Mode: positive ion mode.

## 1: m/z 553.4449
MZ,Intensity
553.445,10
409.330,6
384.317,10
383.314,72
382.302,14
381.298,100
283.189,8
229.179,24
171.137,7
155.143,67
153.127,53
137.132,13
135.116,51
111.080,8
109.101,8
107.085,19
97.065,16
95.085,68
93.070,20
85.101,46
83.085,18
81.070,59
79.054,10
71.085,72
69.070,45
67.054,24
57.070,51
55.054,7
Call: Composition C33H61O6+; not identified further. Confidence 0.94. Observed at 10.0 min.
Fragment ions: 553.445 precursor; 409.330 C25H45O4+ (C8H16O2 lost); 383.314 C23H43O4+ (C10H18O2 lost); 381.298 C23H41O4+ (C10H20O2 lost); 283.189 C16H27O4+; 229.179 C13H25O3+; 171.137 C10H19O2+; 155.143 C10H19O+; 153.127 C10H17O+; 137.132 C10H17+; 135.116 C10H15+; 111.080 C7H11O+; 109.101 C8H13+; 107.085 C8H11+; 97.065 C6H9O+; 95.085 C7H11+; 93.070 C7H9+; 85.101 C6H13+; 83.085 C6H11+; 81.070 C6H9+; 79.054 C6H7+; 71.085 C5H11+; 69.070 C5H9+; 67.054 C5H7+; 57.070 C4H9+; 55.054 C4H7+

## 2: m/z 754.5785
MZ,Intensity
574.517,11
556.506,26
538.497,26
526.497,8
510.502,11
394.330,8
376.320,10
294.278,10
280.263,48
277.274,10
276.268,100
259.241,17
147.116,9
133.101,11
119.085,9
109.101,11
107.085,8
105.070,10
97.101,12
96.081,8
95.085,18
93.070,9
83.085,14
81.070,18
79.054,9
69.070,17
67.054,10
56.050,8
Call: C43H80NO9+; most likely C43H79NO9 as [M+H]+. No structure assigned. Confidence 0.91. Observed at 10.0 min.
Fragment ions: 574.517 C37H68NO3+ (C6H12O6 lost); 556.506 C37H66NO2+ (C6H14O7 lost); 526.497 C36H64NO+; 510.502 C36H64N+; 394.330 C24H44NO3+; 376.320 C24H42NO2+; 294.278 C19H36NO+; 280.263 C18H34NO+; 276.268 C19H34N+; 259.241 C19H31+; 147.116 C11H15+; 133.101 C10H13+; 119.085 C9H11+; 109.101 C8H13+; 107.085 C8H11+; 105.070 C8H9+; 97.101 C7H13+; 96.081 C6H10N+; 95.085 C7H11+; 93.070 C7H9+; 83.085 C6H11+; 81.070 C6H9+; 79.054 C6H7+; 69.070 C5H9+; 67.054 C5H7+; 56.050 C3H6N+

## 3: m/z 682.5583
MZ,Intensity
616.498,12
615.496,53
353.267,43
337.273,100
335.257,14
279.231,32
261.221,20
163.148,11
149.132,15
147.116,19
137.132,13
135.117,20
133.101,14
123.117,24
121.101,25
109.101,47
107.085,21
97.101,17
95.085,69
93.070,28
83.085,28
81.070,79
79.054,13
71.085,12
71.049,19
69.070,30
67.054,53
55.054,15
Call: C40H76NO7+; most likely C40H72O7 as [M+NH4]+. No structure assigned. Confidence 0.98. Observed at 10.1 min.
Fragment ions: 615.496 C39H67O5+ (CH9NO2 lost); 353.267 C21H37O4+; 337.273 C21H37O3+; 335.257 C21H35O3+; 279.231 C18H31O2+; 261.221 C18H29O+; 163.148 C12H19+; 149.132 C11H17+; 147.116 C11H15+; 137.132 C10H17+; 135.117 C10H15+; 133.101 C10H13+; 123.117 C9H15+; 109.101 C8H13+; 107.085 C8H11+; 97.101 C7H13+; 95.085 C7H11+; 93.070 C7H9+; 83.085 C6H11+; 81.070 C6H9+; 79.054 C6H7+; 71.085 C5H11+; 71.049 C4H7O+; 69.070 C5H9+; 67.054 C5H7+; 55.054 C4H7+

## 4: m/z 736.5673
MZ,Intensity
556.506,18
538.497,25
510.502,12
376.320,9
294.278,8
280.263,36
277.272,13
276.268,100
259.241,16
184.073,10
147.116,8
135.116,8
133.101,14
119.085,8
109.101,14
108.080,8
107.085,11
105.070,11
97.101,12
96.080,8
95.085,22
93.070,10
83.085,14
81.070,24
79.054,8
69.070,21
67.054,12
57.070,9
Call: C43H78NO8+; most likely C43H77NO8 as [M+H]+. No structure assigned. Confidence 0.94. Observed at 10.1 min.
Fragment ions: 556.506 C37H66NO2+ (C6H12O6 lost); 538.497 C37H64NO+ (C6H14O7 lost); 510.502 C36H64N+; 376.320 C24H42NO2+; 294.278 C19H36NO+; 280.263 C18H34NO+; 276.268 C19H34N+; 259.241 C19H31+; 184.073 C9H12O4+•; 147.116 C11H15+; 135.116 C10H15+; 133.101 C10H13+; 119.085 C9H11+; 109.101 C8H13+; 108.080 C7H10N+; 107.085 C8H11+; 105.070 C8H9+; 97.101 C7H13+; 96.080 C6H10N+; 95.085 C7H11+; 93.070 C7H9+; 83.085 C6H11+; 81.070 C6H9+; 79.054 C6H7+; 69.070 C5H9+; 67.054 C5H7+; 57.070 C4H9+

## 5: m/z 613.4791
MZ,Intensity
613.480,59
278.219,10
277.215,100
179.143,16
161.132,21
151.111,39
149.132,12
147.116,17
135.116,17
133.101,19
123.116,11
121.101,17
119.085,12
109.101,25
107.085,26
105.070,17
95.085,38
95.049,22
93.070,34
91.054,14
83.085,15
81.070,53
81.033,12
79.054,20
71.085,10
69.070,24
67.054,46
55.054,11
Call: Ion formula probably C39H65O5+. This ion alone may not settle the call. Confidence 0.85. Observed at 10.1 min.
Fragment ions: 613.480 precursor; 277.215 C18H29O2+; 179.143 C12H19O+; 161.132 C12H17+; 151.111 C10H15O+; 149.132 C11H17+; 147.116 C11H15+; 135.116 C10H15+; 133.101 C10H13+; 123.116 C9H15+; 119.085 C9H11+; 109.101 C8H13+; 107.085 C8H11+; 105.070 C8H9+; 95.085 C7H11+; 95.049 C6H7O+; 93.070 C7H9+; 91.054 C7H7+; 83.085 C6H11+; 81.070 C6H9+; 81.033 C5H5O+; 79.054 C6H7+; 71.085 C5H11+; 69.070 C5H9+; 67.054 C5H7+; 55.054 C4H7+

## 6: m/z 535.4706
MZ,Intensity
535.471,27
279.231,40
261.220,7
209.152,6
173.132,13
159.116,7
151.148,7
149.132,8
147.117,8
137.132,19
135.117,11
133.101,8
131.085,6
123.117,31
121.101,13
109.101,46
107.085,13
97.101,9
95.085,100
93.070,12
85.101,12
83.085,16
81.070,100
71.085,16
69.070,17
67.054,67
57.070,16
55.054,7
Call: Composition C34H63O4+; not identified further. Confidence 0.92. Observed at 10.1 min.
Fragment ions: 535.471 precursor; 279.231 C18H31O2+; 261.220 C18H29O+; 209.152 C13H21O2+; 173.132 C13H17+; 159.116 C12H15+; 151.148 C11H19+; 149.132 C11H17+; 147.117 C11H15+; 137.132 C10H17+; 135.117 C10H15+; 133.101 C10H13+; 131.085 C10H11+; 123.117 C9H15+; 109.101 C8H13+; 107.085 C8H11+; 97.101 C7H13+; 95.085 C7H11+; 93.070 C7H9+; 85.101 C6H13+; 83.085 C6H11+; 81.070 C6H9+; 71.085 C5H11+; 69.070 C5H9+; 67.054 C5H7+; 57.070 C4H9+; 55.054 C4H7+

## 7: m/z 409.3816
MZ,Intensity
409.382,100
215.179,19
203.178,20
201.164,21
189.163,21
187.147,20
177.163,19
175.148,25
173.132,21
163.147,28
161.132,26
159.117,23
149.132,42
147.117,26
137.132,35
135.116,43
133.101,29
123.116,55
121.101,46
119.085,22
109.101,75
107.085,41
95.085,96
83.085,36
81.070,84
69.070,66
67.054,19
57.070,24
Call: Composition C30H49+; not identified further. Confidence 1.00. Observed at 10.1 min.
Fragment ions: 409.382 precursor; 215.179 C16H23+ (C14H26 lost); 203.178 C15H23+; 201.164 C15H21+; 189.163 C14H21+; 187.147 C14H19+; 177.163 C13H21+; 175.148 C13H19+; 173.132 C13H17+; 163.147 C12H19+; 161.132 C12H17+; 159.117 C12H15+; 149.132 C11H17+; 147.117 C11H15+; 137.132 C10H17+; 135.116 C10H15+; 133.101 C10H13+; 123.116 C9H15+; 119.085 C9H11+; 109.101 C8H13+; 107.085 C8H11+; 95.085 C7H11+; 83.085 C6H11+; 81.070 C6H9+; 69.070 C5H9+; 67.054 C5H7+; 57.070 C4H9+

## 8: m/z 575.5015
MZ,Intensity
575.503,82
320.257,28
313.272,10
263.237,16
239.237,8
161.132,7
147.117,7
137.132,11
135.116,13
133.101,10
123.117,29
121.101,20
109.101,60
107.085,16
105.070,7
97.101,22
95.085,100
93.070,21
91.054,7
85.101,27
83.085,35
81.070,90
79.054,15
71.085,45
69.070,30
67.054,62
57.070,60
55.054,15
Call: Composition C37H67O4+; not identified further. Class: Glycerolipids. Confidence 1.00. Observed at 10.1 min.
Fragment ions: 575.503 precursor; 313.272 C19H37O3+; 263.237 C18H31O+; 239.237 C16H31O+; 161.132 C12H17+; 147.117 C11H15+; 137.132 C10H17+; 135.116 C10H15+; 133.101 C10H13+; 123.117 C9H15+; 109.101 C8H13+; 107.085 C8H11+; 105.070 C8H9+; 97.101 C7H13+; 95.085 C7H11+; 93.070 C7H9+; 91.054 C7H7+; 85.101 C6H13+; 83.085 C6H11+; 81.070 C6H9+; 79.054 C6H7+; 71.085 C5H11+; 69.070 C5H9+; 67.054 C5H7+; 57.070 C4H9+; 55.054 C4H7+

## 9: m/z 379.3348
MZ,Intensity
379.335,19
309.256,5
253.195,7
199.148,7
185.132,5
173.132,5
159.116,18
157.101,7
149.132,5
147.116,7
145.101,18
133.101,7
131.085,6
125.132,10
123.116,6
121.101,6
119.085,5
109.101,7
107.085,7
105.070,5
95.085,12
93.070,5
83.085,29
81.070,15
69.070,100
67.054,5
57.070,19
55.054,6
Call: Composition C28H43+; not identified further. Class: Steroids and steroid derivatives. Confidence 1.00. Observed at 10.1 min.
Candidates, with the chance of each: 26% Ergosterol, CC(C)C(C)C=CC(C)C1CCC2C3=CC=C4CC(O)CCC4(C)C3CCC21C as [M+H-H2O]+; 8% CC(C)C(C)C=CC(C)C1CCC2C3C(O)C=C4CC(O)CCC4(C)C3CCC12C as [M+H-2H2O]+; 4% CC1=C(C=CC2=CCCC3(C)C2CCC3C(C)C=CC(C)C(C)C)CC(O)CC1 as [M+H-H2O]+; 3% ergosta-7,22-diene-3beta,6beta-diol, CC(C)C(C)C=CC(C)C1CCC2C3=CC(O)C4CC(O)CCC4(C)C3CCC21C as [M+H-2H2O]+; 59% not listed
Fragment ions: 379.335 precursor; 253.195 C19H25+ (C9H18 lost); 199.148 C15H19+ (C13H24 lost); 185.132 C14H17+ (C14H26 lost); 173.132 C13H17+; 159.116 C12H15+; 157.101 C12H13+; 149.132 C11H17+; 147.116 C11H15+; 145.101 C11H13+; 133.101 C10H13+; 131.085 C10H11+; 125.132 C9H17+; 123.116 C9H15+; 119.085 C9H11+; 109.101 C8H13+; 107.085 C8H11+; 105.070 C8H9+; 95.085 C7H11+; 93.070 C7H9+; 83.085 C6H11+; 81.070 C6H9+; 69.070 C5H9+; 67.054 C5H7+; 57.070 C4H9+; 55.054 C4H7+

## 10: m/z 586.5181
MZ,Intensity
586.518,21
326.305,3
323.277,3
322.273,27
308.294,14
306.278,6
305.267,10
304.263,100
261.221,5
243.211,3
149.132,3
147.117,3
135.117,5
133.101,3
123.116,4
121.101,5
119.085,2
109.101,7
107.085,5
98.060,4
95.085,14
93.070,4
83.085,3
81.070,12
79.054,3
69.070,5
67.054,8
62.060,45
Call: Ion formula probably C38H68NO3+. Confidence 0.78. Observed at 10.1 min.
Fragment ions: 586.518 precursor; 322.273 C20H36NO2+; 308.294 C20H38NO+; 306.278 C20H36NO+; 304.263 C20H34NO+; 261.221 C18H29O+; 135.117 C10H15+; 123.116 C9H15+; 109.101 C8H13+; 107.085 C8H11+; 98.060 C5H8NO+; 95.085 C7H11+; 81.070 C6H9+; 69.070 C5H9+; 67.054 C5H7+; 62.060 C2H8NO+

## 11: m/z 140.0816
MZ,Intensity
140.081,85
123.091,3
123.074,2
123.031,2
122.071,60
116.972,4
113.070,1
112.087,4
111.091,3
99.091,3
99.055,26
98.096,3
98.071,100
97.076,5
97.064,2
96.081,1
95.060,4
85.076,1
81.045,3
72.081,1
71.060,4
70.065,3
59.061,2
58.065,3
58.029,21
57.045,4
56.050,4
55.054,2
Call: Composition C6H10N3O+; not identified further. Confidence 0.99. Observed at 10.2 min.
Fragment ions: 140.081 precursor; 122.071 C6H8N3+ (H2O lost); 112.087 C5H10N3+ (CO lost); 99.055 C4H7N2O+ (C2H3N lost); 98.071 C4H8N3+ (C2H2O lost); 97.076 C5H9N2+ (HNCO lost); 95.060 C5H7N2+ (CH3NO lost); 71.060 C3H7N2+ (C3H3NO lost); 58.029 C2H4NO+ (C4H6N2 lost); 56.050 C3H6N+ (C3H4N2O lost)

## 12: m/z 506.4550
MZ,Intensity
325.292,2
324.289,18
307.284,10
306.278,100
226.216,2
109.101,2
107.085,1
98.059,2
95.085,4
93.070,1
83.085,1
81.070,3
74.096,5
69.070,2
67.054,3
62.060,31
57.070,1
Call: Composition C32H60NO3+; not identified further. Confidence 0.94. Observed at 10.2 min.
Fragment ions: 324.289 C20H38NO2+ (C12H22O lost); 306.278 C20H36NO+; 74.096 C4H12N+; 62.060 C2H8NO+

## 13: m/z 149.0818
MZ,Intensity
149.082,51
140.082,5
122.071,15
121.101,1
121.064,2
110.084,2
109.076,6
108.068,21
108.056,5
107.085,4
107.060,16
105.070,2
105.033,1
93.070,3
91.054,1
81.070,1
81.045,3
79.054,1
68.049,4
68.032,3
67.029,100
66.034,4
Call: Composition C7H9N4+; not identified further. Confidence 1.00. Observed at 10.2 min.
Fragment ions: 149.082 precursor; 122.071 C6H8N3+ (HCN lost); 109.076 C6H9N2+ (CN2 lost); 108.068 C6H8N2+•; 108.056 C5H6N3+ (C2H3N lost); 107.060 C6H7N2+ (CH2N2 lost); 68.049 C4H6N+ (C3H3N3 lost); 67.029 C3H3N2+ (C4H6N2 lost); 66.034 C4H4N+ (C3H5N3 lost)

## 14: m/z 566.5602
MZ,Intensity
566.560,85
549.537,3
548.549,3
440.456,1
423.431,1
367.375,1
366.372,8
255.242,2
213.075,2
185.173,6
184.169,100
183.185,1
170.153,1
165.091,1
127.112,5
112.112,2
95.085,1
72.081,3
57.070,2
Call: C35H72N3O2+; most likely C35H71N3O2 as [M+H]+. No structure assigned. Confidence 0.88. Observed at 10.3 min.
Candidates for C35H71N3O2 [M+H]+, with the chance of each: 14% CCCCCCCCCCCCCCCCCCCC(=O)NCCCCNCCCNC(=O)CCCCCCC (in silico); 86% not listed
Fragment ions: 566.560 precursor; 366.372 C24H48NO+; 184.169 C11H22NO+; 127.112 C8H15O+

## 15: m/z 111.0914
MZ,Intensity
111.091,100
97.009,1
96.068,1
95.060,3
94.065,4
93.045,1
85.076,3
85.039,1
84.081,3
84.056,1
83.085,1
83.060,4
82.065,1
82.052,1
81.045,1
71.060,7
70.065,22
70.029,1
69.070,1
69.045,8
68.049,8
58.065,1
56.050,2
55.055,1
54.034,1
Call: Composition C6H11N2+; not identified further. Confidence 1.00. Observed at 10.3 min.
Fragment ions: 111.091 precursor; 95.060 C5H7N2+ (CH4 lost); 94.065 C6H8N+ (NH3 lost); 85.076 C4H9N2+ (C2H2 lost); 84.081 C5H10N+ (HCN lost); 83.060 C4H7N2+ (C2H4 lost); 82.065 C5H8N+ (CH3N lost); 71.060 C3H7N2+ (C3H4 lost); 70.065 C4H8N+ (C2H3N lost); 69.070 C5H9+ (CH2N2 lost); 69.045 C3H5N2+ (C3H6 lost); 68.049 C4H6N+ (C2H5N lost); 56.050 C3H6N+ (C3H5N lost); 55.055 C4H7+ (C2H4N2 lost); 54.034 C3H4N+ (C3H7N lost)

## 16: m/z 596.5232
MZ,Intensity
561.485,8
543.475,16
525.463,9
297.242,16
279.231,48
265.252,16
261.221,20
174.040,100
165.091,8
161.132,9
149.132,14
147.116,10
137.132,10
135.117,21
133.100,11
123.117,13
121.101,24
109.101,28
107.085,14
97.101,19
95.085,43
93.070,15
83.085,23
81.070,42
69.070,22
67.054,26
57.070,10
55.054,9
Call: Composition C36H70NO5+; not identified further. Class: Fatty Acyls. Confidence 1.00. Observed at 10.4 min.
Fragment ions: 561.485 C36H65O4+ (H2O + NH3 lost); 543.475 C36H63O3+ (2 H2O + NH3 lost); 297.242 C18H33O3+; 279.231 C18H31O2+; 265.252 C18H33O+; 261.221 C18H29O+; 174.040 C6H8NO5+; 165.091 C10H13O2+; 161.132 C12H17+; 149.132 C11H17+; 147.116 C11H15+; 137.132 C10H17+; 135.117 C10H15+; 133.100 C10H13+; 123.117 C9H15+; 109.101 C8H13+; 107.085 C8H11+; 97.101 C7H13+; 95.085 C7H11+; 93.070 C7H9+; 83.085 C6H11+; 81.070 C6H9+; 69.070 C5H9+; 67.054 C5H7+; 57.070 C4H9+; 55.054 C4H7+

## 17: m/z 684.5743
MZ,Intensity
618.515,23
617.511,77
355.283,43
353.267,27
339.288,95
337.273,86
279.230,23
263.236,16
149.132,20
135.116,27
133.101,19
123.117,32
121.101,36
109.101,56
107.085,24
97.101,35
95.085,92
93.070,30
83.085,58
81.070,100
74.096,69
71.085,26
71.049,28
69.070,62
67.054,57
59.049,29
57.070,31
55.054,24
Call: Composition C40H78NO7+; not identified further. Confidence 0.97. Observed at 10.4 min.
Fragment ions: 617.511 C39H69O5+ (CH9NO2 lost); 355.283 C21H39O4+; 353.267 C21H37O4+; 339.288 C21H39O3+; 337.273 C21H37O3+; 279.230 C18H31O2+; 263.236 C18H31O+; 149.132 C11H17+; 135.116 C10H15+; 133.101 C10H13+; 123.117 C9H15+; 109.101 C8H13+; 107.085 C8H11+; 97.101 C7H13+; 95.085 C7H11+; 93.070 C7H9+; 83.085 C6H11+; 81.070 C6H9+; 71.085 C5H11+; 71.049 C4H7O+; 69.070 C5H9+; 67.054 C5H7+; 59.049 C3H7O+; 57.070 C4H9+; 55.054 C4H7+

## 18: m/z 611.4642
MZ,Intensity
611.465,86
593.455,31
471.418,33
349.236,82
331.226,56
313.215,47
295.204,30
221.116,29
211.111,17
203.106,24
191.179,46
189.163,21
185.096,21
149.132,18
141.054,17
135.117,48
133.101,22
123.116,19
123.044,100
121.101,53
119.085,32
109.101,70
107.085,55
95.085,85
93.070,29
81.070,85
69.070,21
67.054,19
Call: Ion formula probably C39H63O5+. This ion alone may not settle the call. Confidence 0.69. Observed at 10.4 min.
Fragment ions: 611.465 precursor; 593.455 C39H61O4+ (H2O lost); 471.418 C32H55O2+ (C7H8O3 lost); 349.236 C21H33O4+; 331.226 C21H31O3+; 313.215 C21H29O2+; 295.204 C21H27O+; 221.116 C13H17O3+; 211.111 C15H15O+; 203.106 C13H15O2+; 191.179 C14H23+; 189.163 C14H21+; 185.096 C13H13O+; 149.132 C11H17+; 141.054 C7H9O3+; 135.117 C10H15+; 133.101 C10H13+; 123.116 C9H15+; 123.044 C7H7O2+; 119.085 C9H11+; 109.101 C8H13+; 107.085 C8H11+; 95.085 C7H11+; 93.070 C7H9+; 81.070 C6H9+; 69.070 C5H9+; 67.054 C5H7+

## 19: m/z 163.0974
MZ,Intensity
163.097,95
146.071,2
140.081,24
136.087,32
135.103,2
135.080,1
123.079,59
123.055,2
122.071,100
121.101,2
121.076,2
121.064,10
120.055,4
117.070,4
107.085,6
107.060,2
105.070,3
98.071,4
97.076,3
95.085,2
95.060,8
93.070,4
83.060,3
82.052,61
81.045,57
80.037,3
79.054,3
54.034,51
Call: Composition C8H11N4+; not identified further. Confidence 1.00. Observed at 10.4 min.
Fragment ions: 163.097 precursor; 136.087 C7H10N3+ (HCN lost); 123.079 C6H9N3+•; 122.071 C6H8N3+ (C2H3N lost); 121.064 C6H7N3+•; 95.060 C5H7N2+ (C3H4N2 lost); 81.045 C4H5N2+ (C4H6N2 lost); 54.034 C3H4N+ (C5H7N3 lost)

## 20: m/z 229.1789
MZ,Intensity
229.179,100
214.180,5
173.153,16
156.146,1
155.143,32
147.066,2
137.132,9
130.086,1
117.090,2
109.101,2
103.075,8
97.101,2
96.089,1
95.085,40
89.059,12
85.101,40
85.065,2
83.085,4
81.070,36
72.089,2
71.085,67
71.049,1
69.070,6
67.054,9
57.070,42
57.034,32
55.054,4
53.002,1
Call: Composition C13H25O3+; not identified further. Class: Glycerolipids. Confidence 1.00. Observed at 10.4 min.
Fragment ions: 229.179 precursor; 173.153 C10H21O2+ (C3H4O lost); 155.143 C10H19O+ (C3H6O2 lost); 137.132 C10H17+ (C3H8O3 lost); 103.075 C5H11O2+ (C8H14O lost); 95.085 C7H11+ (C6H14O3 lost); 85.101 C6H13+ (C7H12O3 lost); 83.085 C6H11+ (C7H14O3 lost); 81.070 C6H9+ (C7H16O3 lost); 71.085 C5H11+ (C8H14O3 lost); 69.070 C5H9+ (C8H16O3 lost); 67.054 C5H7+ (C8H18O3 lost); 57.070 C4H9+ (C9H16O3 lost); 57.034 C3H5O+ (C10H20O2 lost); 55.054 C4H7+ (C9H18O3 lost)

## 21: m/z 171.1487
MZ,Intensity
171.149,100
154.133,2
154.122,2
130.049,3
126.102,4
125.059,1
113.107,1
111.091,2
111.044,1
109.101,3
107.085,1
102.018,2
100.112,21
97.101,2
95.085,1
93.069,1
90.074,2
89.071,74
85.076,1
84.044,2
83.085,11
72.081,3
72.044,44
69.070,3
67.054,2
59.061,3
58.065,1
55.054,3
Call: C9H19N2O+; most likely C9H18N2O as [M+H]+. No structure assigned. Confidence 0.87. Observed at 10.5 min.
Candidates for C9H18N2O [M+H]+, with the chance of each: 27% 3-Cyclohexyl-1,1-dimethylurea, CN(C)C(=O)NC1CCCCC1; 73% not listed
Fragment ions: 171.149 precursor; 109.101 C8H13+ (CH6N2O lost); 100.112 C6H14N+ (C3H5NO lost); 89.071 C3H9N2O+ (C6H10 lost); 83.085 C6H11+ (C3H8N2O lost); 72.044 C3H6NO+ (C6H13N lost); 59.061 C2H7N2+ (C7H12O lost); 55.054 C4H7+ (C5H12N2O lost)

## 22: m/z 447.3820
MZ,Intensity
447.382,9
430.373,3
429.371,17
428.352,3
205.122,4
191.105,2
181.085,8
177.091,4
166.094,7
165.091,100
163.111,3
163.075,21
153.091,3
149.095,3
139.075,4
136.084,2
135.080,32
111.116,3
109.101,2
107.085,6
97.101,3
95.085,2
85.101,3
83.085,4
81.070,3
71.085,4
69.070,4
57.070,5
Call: C29H51O3+; most likely C29H50O3 as [M+H]+. No structure assigned. Class: Prenol lipids. Confidence 0.86. Observed at 10.5 min.
Candidates for C29H50O3 [M+H]+, with the chance of each: 50% Tocopherylquinone, CC1=C(C)C(=O)C(CCC(C)(O)CCCC(C)CCCC(C)CCCC(C)C)=C(C)C1=O; 6% CC1=C(C)C(=O)C2(CCC(C)CCCC(C)CCCC(C)CCCC(C)C)OC2(C)C1=O; 6% CC1=C(C)C2=C(CCC(C)(CCCC(C)CCCC(C)CCCC(C)C)O2)C(C)(O)C1=O; 5% Cc1c(O)c(C)c2c(c1CO)OC(C)(CCCC(C)CCCC(C)CCCC(C)C)CC2; 4% CC1=C(C)C(C)(O)C(=O)C2=C1OC(C)(CCCC(C)CCCC(C)CCCC(C)C)CC2; 29% not listed
Fragment ions: 447.382 precursor; 429.371 C29H49O2+ (H2O lost); 205.122 C13H17O2+; 181.085 C10H13O3+; 165.091 C10H13O2+; 163.075 C10H11O2+; 139.075 C8H11O2+; 135.080 C9H11O+; 107.085 C8H11+; 71.085 C5H11+; 69.070 C5H9+; 57.070 C4H9+

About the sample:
Source: Alternaria
MS platform: Q Exactive
Run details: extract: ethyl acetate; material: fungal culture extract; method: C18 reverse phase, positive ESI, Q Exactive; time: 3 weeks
Data set: Chemical and Genetic Fungal Diversity
Accession: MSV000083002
